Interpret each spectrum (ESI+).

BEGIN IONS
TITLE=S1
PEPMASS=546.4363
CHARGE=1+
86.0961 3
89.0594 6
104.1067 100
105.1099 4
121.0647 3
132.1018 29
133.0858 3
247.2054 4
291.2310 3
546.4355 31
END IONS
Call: The ion is C30H60NO7+. Confidence 0.98. Observed at 1163 s.

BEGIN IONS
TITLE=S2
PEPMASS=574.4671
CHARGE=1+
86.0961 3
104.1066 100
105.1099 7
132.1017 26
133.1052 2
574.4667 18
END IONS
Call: The ion is C32H64NO7+. Likely class: Organonitrogen compounds. Confidence 0.91. Observed at 1202 s.

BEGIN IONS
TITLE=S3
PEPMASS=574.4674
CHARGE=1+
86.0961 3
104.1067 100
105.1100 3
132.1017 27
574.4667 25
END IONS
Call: The ion is C32H64NO7+. Confidence 0.91. Observed at 1209 s.

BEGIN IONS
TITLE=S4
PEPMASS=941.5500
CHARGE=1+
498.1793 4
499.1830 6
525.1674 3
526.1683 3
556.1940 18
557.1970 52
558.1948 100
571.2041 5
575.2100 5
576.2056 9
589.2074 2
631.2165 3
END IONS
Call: Unknown. Observed at 1211 s.

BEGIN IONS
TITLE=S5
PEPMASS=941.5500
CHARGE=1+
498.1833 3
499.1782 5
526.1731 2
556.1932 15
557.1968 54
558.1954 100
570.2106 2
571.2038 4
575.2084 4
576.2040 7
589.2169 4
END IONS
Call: Unknown. Observed at 1213 s.

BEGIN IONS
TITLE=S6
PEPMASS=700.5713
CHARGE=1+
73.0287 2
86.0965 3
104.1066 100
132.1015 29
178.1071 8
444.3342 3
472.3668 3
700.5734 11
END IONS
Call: Tentative composition C40H78NO8+. Observed at 1252 s.

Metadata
MS platform: LTQ Orbitrap Elite
Run type: blank
Study: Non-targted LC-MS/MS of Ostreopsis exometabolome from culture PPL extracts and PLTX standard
